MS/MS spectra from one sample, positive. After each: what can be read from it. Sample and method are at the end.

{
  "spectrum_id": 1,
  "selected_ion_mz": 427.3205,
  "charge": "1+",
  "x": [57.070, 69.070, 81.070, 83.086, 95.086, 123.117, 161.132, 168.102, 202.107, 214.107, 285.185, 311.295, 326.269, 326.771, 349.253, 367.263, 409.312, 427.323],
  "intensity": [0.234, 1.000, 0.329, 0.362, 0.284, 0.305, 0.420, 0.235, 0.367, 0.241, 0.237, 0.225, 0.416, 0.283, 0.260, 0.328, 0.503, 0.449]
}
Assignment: Best ion formula, uncertain: C28H43O3+. Observed at 472 s.
Assigned peaks: 57.070: C4H9+ | 69.070: C5H9+ | 81.070: C6H9+ | 83.086: C6H11+ | 95.086: C7H11+ | 123.117: C9H15+ | 161.132: C12H17+ | 285.185: C19H25O2+ | 311.295: C20H39O2+ | 349.253: C25H33O+ | 367.263: C25H35O2+ | 409.312: C28H41O2+ | 427.323: C28H43O3+ precursor

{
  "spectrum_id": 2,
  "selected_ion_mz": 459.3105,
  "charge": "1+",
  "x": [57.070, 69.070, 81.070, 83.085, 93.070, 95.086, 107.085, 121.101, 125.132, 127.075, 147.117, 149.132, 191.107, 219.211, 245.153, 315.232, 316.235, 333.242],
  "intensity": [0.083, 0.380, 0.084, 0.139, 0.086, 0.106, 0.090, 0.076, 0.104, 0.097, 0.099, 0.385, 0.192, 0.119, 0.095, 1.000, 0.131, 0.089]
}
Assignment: Ion formula C28H43O5+; adduct and structure open. Likely class: Prenol lipids. Observed at 474 s.
Assigned peaks: 57.070: C4H9+ | 69.070: C5H9+ | 81.070: C6H9+ | 83.085: C6H11+ | 93.070: C7H9+ | 95.086: C7H11+ | 107.085: C8H11+ | 121.101: C9H13+ | 125.132: C9H17+ | 127.075: C7H11O2+ | 147.117: C11H15+ | 149.132: C11H17+ | 191.107: C12H15O2+ | 219.211: C16H27+ | 245.153: C16H21O2+ | 315.232: C21H31O2+ | 333.242: C21H33O3+

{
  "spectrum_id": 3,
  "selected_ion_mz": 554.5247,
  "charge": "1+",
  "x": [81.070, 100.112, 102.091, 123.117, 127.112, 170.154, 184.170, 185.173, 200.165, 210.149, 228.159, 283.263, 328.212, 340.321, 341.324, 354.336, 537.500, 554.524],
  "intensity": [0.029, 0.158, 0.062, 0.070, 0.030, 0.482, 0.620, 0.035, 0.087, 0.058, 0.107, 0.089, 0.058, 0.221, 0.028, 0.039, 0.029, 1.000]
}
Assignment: Best ion formula, uncertain: C33H68N3O3+. Another ion of the same compound would help confirm this. Observed at 474 s.
Assigned peaks: 81.070: C6H9+ | 100.112: C6H14N+ | 102.091: C5H12NO+ | 123.117: C9H15+ | 127.112: C8H15O+ | 170.154: C10H20NO+ | 184.170: C11H22NO+ | 200.165: C11H22NO2+ | 210.149: C12H20NO2+ | 228.159: C12H22NO3+ | 283.263: C18H35O2+ | 340.321: C21H42NO2+ | 354.336: C22H44NO2+ | 537.500: C33H65N2O3+ | 554.524: C33H68N3O3+ precursor

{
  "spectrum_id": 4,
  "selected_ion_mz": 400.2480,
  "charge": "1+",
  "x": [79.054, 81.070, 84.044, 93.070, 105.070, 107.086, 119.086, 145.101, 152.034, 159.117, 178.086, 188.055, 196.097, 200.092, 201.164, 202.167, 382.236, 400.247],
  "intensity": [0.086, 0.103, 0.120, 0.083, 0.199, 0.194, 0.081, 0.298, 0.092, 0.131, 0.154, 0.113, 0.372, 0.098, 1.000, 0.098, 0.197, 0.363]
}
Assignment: C24H33NO4, [M+H]+: Altersetin or an isomer (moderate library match). CC=CC=CC1C=CC2CC(C)CCC2C1(C)C(O)=C1C(=O)C(C(C)O)N=C1O The spectrum does not separate it from CC=CC=CC1C=CC2CC(C)CCC2C1(C)C(=O)c1c(O)[nH]c(C(C)O)c1O. Observed at 475 s.
Assigned peaks: 79.054: C6H7+ | 81.070: C6H9+ | 84.044: C4H6NO+ | 93.070: C7H9+ | 105.070: C8H9+ | 107.086: C8H11+ | 119.086: C9H11+ | 145.101: C11H13+ | 152.034: C7H6NO3+ | 159.117: C12H15+ | 178.086: C10H12NO2+ | 196.097: C10H14NO3+ | 201.164: C15H21+ | 400.247: C24H34NO4+ precursor

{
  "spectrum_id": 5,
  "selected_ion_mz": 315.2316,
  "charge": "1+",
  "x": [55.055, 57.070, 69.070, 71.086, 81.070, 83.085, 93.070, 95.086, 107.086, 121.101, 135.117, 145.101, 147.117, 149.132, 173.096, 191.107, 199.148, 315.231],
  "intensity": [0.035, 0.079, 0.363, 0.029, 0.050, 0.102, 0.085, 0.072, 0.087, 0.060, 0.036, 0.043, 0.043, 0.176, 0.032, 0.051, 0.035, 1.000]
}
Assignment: Ion formula C21H31O2+; adduct and structure open. Observed at 476 s.
Assigned peaks: 55.055: C4H7+ | 57.070: C4H9+ | 69.070: C5H9+ | 71.086: C5H11+ | 81.070: C6H9+ | 83.085: C6H11+ | 93.070: C7H9+ | 95.086: C7H11+ | 107.086: C8H11+ | 121.101: C9H13+ | 135.117: C10H15+ | 145.101: C11H13+ | 147.117: C11H15+ | 149.132: C11H17+ | 173.096: C12H13O+ | 191.107: C12H15O2+ | 199.148: C15H19+ | 315.231: C21H31O2+ precursor

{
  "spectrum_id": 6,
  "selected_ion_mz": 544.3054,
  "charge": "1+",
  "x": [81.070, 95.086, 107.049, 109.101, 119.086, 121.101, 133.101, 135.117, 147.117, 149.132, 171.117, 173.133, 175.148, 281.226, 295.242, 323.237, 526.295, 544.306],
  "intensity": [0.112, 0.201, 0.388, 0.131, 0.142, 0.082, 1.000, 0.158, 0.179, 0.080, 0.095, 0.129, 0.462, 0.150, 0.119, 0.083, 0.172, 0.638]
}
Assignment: C34H42NO5+; most likely C34H41NO5 as [M+H]+. No structure assigned. Observed at 476 s.
Chance of each structure for C34H41NO5 [M+H]+: Phomapyrrolidone C, CC1=CC2(C)C(=C(C)C3C4CC(C)CC(C)C4C4Oc5ccc(cc5)CC5(O)N=C(O)C6(OC56)C(=O)C2C43)C1C (0.26) | CC1=CC2(C)C(=C(C)C3C4CC(CO)CC(C)C4C4Oc5ccc(cc5)CC5C(=O)NC(=O)C5C(=O)C2C43)C1C (0.05) | other (0.69)
Assigned peaks: 81.070: C6H9+ | 95.086: C7H11+ | 107.049: C7H7O+ | 109.101: C8H13+ | 119.086: C9H11+ | 121.101: C9H13+ | 133.101: C10H13+ | 135.117: C10H15+ | 147.117: C11H15+ | 149.132: C11H17+ | 171.117: C13H15+ | 173.133: C13H17+ | 175.148: C13H19+ | 281.226: C21H29+ | 295.242: C22H31+ | 323.237: C23H31O+ | 526.295: C34H40NO4+ | 544.306: C34H42NO5+ precursor

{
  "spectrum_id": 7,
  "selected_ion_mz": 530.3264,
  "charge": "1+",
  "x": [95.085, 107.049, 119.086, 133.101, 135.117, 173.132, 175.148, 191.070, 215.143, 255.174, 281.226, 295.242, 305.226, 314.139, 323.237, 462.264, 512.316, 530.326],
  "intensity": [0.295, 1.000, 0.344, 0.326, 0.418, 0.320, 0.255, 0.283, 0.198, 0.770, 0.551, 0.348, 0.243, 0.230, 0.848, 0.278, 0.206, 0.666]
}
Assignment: Ion formula C34H44NO4+; adduct and structure open. Observed at 477 s.
Assigned peaks: 95.085: C7H11+ | 107.049: C7H7O+ | 119.086: C9H11+ | 133.101: C10H13+ | 135.117: C10H15+ | 173.132: C13H17+ | 175.148: C13H19+ | 191.070: C11H11O3+ | 215.143: C15H19O+ | 255.174: C18H23O+ | 281.226: C21H29+ | 295.242: C22H31+ | 305.226: C23H29+ | 314.139: C18H20NO4+ | 323.237: C23H31O+ | 462.264: C29H36NO4+ | 512.316: C34H42NO3+ | 530.326: C34H44NO4+ precursor

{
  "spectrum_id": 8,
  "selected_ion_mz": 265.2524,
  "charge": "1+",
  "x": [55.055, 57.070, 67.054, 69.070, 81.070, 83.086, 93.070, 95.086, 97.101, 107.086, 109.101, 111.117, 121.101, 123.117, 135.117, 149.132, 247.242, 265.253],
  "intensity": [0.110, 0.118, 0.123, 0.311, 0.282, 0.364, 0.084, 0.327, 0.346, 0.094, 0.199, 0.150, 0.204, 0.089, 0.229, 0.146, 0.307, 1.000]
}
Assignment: Ion formula C18H33O+; adduct and structure open. Likely class: Fatty Acyls. Observed at 477 s.
Assigned peaks: 55.055: C4H7+ | 57.070: C4H9+ | 67.054: C5H7+ | 69.070: C5H9+ | 81.070: C6H9+ | 83.086: C6H11+ | 93.070: C7H9+ | 95.086: C7H11+ | 97.101: C7H13+ | 107.086: C8H11+ | 109.101: C8H13+ | 111.117: C8H15+ | 121.101: C9H13+ | 123.117: C9H15+ | 135.117: C10H15+ | 149.132: C11H17+ | 247.242: C18H31+ | 265.253: C18H33O+ precursor

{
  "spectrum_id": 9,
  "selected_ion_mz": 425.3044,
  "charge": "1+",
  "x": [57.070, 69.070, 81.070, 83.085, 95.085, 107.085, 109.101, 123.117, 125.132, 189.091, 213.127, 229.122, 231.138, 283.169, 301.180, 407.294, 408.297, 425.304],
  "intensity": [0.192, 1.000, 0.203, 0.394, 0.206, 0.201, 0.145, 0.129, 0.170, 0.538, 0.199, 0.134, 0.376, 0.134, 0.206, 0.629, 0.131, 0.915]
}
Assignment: Ion formula C28H41O3+; adduct and structure open. Observed at 477 s.
Assigned peaks: 57.070: C4H9+ | 69.070: C5H9+ | 81.070: C6H9+ | 83.085: C6H11+ | 95.085: C7H11+ | 107.085: C8H11+ | 109.101: C8H13+ | 123.117: C9H15+ | 125.132: C9H17+ | 189.091: C12H13O2+ | 213.127: C15H17O+ | 229.122: C15H17O2+ | 231.138: C15H19O2+ | 283.169: C19H23O2+ | 301.180: C19H25O3+ | 407.294: C28H39O2+ | 425.304: C28H41O3+ precursor

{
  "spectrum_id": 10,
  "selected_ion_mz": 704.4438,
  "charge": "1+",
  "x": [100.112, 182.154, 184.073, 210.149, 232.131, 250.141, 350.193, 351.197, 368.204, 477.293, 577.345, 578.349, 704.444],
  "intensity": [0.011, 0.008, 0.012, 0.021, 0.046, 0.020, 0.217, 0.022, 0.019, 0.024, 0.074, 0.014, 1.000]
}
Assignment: Level 2: Enniatin A | C36H63N3O9 | [M+Na]+ | CCC(C)C1C(=O)OC(C(C)C)C(=O)N(C)C(C(C)CC)C(=O)OC(C(C)C)C(=O)N(C)C(C(C)CC)C(=O)OC(C(C)C)C(=O)N1C Stereochemistry is not determined. Observed at 478 s.
Assigned peaks: 100.112: C6H14N+ | 182.154: C11H20NO+ | 210.149: C12H20NO2+ | 232.131: C12H19NNaO2+ | 250.141: C12H21NNaO3+ | 477.293: C24H42N2NaO6+ | 577.345: C29H50N2NaO8+ | 704.444: C36H63N3NaO9+ precursor

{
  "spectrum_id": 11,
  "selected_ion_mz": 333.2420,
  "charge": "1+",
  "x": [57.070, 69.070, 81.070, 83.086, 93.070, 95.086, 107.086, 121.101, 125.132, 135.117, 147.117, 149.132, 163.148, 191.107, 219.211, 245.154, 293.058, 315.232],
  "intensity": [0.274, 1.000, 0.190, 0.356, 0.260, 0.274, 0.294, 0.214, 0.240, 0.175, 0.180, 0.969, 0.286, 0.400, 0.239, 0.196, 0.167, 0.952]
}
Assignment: Ion formula C21H33O3+; adduct and structure open. Observed at 478 s.
Assigned peaks: 57.070: C4H9+ | 69.070: C5H9+ | 81.070: C6H9+ | 83.086: C6H11+ | 93.070: C7H9+ | 95.086: C7H11+ | 107.086: C8H11+ | 121.101: C9H13+ | 125.132: C9H17+ | 135.117: C10H15+ | 147.117: C11H15+ | 149.132: C11H17+ | 163.148: C12H19+ | 191.107: C12H15O2+ | 219.211: C16H27+ | 245.154: C16H21O2+ | 315.232: C21H31O2+

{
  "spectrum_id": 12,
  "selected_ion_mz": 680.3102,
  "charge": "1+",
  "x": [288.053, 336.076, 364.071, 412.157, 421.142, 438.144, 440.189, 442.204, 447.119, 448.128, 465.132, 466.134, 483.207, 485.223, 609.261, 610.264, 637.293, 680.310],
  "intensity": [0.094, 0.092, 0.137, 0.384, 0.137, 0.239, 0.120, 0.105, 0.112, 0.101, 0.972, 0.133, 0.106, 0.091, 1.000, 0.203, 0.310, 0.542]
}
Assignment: Not annotated. Observed at 479 s.

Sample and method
MS platform: Q Exactive
Preparation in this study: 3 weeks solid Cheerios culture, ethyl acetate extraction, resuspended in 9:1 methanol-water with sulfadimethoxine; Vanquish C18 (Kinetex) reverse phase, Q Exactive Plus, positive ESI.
Run type: pooled QC
Method: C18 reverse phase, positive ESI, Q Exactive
Title: Chemical and Genetic Fungal Diversity
Repository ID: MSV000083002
